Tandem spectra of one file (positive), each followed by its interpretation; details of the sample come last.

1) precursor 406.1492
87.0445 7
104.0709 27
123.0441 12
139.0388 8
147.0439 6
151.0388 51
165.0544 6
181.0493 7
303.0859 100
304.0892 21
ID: C20H24NO8+; most likely C20H23NO8 as [M+H]+. No structure assigned. Observed at 96 s.
Chance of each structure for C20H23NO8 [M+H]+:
- O=C(O)CCCNCc1c(O)cc(O)c2c1OC(c1ccc(O)c(O)c1)C(O)C2 (in silico) 0.20
- something else 0.80
Peak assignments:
- 87.0445 C4H7O2+
- 104.0709 C4H10NO2+
- 123.0441 C7H7O2+
- 139.0388 C7H7O3+
- 147.0439 C9H7O2+
- 151.0388 C8H7O3+
- 165.0544 C9H9O3+
- 181.0493 C9H9O4+
- 303.0859 C16H15O6+

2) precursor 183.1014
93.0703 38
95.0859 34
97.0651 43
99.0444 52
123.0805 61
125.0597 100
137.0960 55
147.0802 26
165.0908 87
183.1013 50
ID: Composition C10H15O3+; not identified further. Observed at 99 s.
Peak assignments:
- 93.0703 C7H9+ (loss of C3H6O3)
- 95.0859 C7H11+ (loss of C3H4O3)
- 97.0651 C6H9O+ (loss of C4H6O2)
- 99.0444 C5H7O2+ (loss of C5H8O)
- 125.0597 C7H9O2+ (loss of C3H6O)
- 137.0960 C9H13O+ (loss of CH2O2)
- 147.0802 C10H11O+ (loss of 2 H2O)
- 165.0908 C10H13O2+ (loss of H2O)
- 183.1013 C10H15O3+ (precursor)

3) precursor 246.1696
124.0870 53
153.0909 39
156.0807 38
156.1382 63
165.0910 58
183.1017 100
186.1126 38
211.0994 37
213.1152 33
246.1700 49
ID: Composition C12H24NO4+; not identified further. Observed at 99 s.
Peak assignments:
- 153.0909 C9H13O2+ (loss of C3H11NO2)
- 156.1382 C9H18NO+ (loss of C3H6O3)
- 165.0910 C10H13O2+ (loss of C2H11NO2)
- 183.1017 C10H15O3+ (loss of C2H9NO)
- 186.1126 C9H16NO3+ (loss of C3H8O)
- 246.1700 C12H24NO4+ (precursor)

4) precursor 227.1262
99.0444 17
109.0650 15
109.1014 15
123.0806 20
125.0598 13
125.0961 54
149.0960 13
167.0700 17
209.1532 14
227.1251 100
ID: Composition C10H20NaO4+; not identified further. Possibly formed in the source. Observed at 99 s.
Peak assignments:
- 99.0444 C5H7O2+
- 109.0650 C7H9O+
- 109.1014 C8H13+
- 125.0598 C7H9O2+
- 227.1251 C10H20NaO4+ (precursor)

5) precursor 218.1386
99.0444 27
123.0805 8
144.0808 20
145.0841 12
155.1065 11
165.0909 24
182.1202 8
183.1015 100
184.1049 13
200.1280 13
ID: Composition C10H20NO4+; not identified further. Observed at 100 s.
Peak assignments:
- 99.0444 C5H7O2+
- 155.1065 C9H15O2+ (loss of CH5NO2)
- 165.0909 C10H13O2+ (loss of 2 H2O + NH3)
- 183.1015 C10H15O3+ (loss of H2O + NH3)
- 200.1280 C10H18NO3+ (loss of H2O)

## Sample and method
Listed for the study as a whole: Homo sapiens, environmental samples
Mass spectrometer: Orbitrap (Q-Exactive)
Study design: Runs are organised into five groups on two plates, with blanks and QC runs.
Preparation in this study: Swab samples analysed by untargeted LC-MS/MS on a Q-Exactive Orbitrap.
Material: swab
